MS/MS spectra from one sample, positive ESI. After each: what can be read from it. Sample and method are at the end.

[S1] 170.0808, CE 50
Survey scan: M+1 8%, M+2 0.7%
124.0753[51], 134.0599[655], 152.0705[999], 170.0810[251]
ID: C8H11NO3, seen as [M+H]+; assigned to pyridoxine, Cc1ncc(CO)c(CO)c1O. Class: Pyridines and derivatives. Estimated probability 0.90. Retention time: 143 s.
Candidates for C8H11NO3 [M+H]+, with the chance of each: pyridoxine, Cc1ncc(CO)c(CO)c1O 0.90 | not listed 0.10

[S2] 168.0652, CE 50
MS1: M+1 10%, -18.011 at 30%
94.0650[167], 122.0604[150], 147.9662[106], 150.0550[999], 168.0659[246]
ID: C8H10NO3+; most likely C8H9NO3 as [M+H]+. No structure assigned. Class: Pyridines and derivatives. Estimated probability 0.99. Retention time: 143 s.
Candidates for C8H9NO3 [M+H]+, with the chance of each: Pyridoxal, Cc1ncc(CO)c(C=O)c1O 0.15 | not listed 0.85

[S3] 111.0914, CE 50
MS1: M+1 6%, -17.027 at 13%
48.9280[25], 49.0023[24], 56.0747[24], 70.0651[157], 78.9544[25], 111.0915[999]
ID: Composition C6H11N2+; not identified further. Estimated probability 0.99. Retention time: 143 s.

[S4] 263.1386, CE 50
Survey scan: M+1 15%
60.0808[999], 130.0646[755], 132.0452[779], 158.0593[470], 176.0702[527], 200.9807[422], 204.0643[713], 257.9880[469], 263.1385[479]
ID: Composition C14H19N2O3+; not identified further. Estimated probability 1.00. Retention time: 144 s.
Candidates for C14H18N2O3 [M]+, with the chance of each: C[N+](C)(C)C(Cc1c[nH]c2ccc(O)cc12)C(=O)[O-] 0.30 | not listed 0.70

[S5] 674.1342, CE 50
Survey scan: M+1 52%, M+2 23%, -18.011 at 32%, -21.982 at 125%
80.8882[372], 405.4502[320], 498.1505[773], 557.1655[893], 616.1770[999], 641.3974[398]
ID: Not annotated. Retention time: 144 s.

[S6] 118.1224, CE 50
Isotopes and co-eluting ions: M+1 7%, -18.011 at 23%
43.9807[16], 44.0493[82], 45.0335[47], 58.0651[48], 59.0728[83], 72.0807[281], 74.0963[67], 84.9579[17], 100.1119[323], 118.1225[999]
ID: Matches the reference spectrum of N,N-Diethylethanolamine. Formula C6H15NO, ion [M+H]+, structure OCCN(CC)CC. No standard was run, so an isomer is possible. Compound class: Organic nitrogen compounds > Organonitrogen compounds. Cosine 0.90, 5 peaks. Retention time: 144 s.

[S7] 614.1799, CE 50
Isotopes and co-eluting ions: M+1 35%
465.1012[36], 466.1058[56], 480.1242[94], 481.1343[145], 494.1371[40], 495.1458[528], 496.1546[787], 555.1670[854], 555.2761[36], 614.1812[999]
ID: No confident match or formula. Retention time: 144 s.

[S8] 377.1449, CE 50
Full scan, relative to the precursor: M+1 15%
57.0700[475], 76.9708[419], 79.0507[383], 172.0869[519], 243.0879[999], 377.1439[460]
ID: Riboflavin, Cc1cc2nc3c(=O)[nH]c(=O)nc-3n(CC(O)C(O)C(O)CO)c2cc1C or a close isomer (C17H20N4O6, [M+H]+). Class: Pteridines and derivatives. Estimated probability 0.95. Retention time: 144 s.
Candidates for C17H20N4O6 [M+H]+, with the chance of each: Riboflavin, Cc1cc2nc3c(=O)[nH]c(=O)nc-3n(CC(O)C(O)C(O)CO)c2cc1C 0.49 | Cc1ccc2c(nc3c(=O)[nH]c(=O)nc-3n2CC(O)C(O)C(O)CO)c1C 0.19 | C=c1nc2c(c(=O)[nH]1)=Nc1cc(C)c(O)cc1N2CC(O)C(O)C(O)CO 0.04 | not listed 0.28

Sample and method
MS platform: Thermo Orbitrap Exploris 240
Run type: pooled QC
This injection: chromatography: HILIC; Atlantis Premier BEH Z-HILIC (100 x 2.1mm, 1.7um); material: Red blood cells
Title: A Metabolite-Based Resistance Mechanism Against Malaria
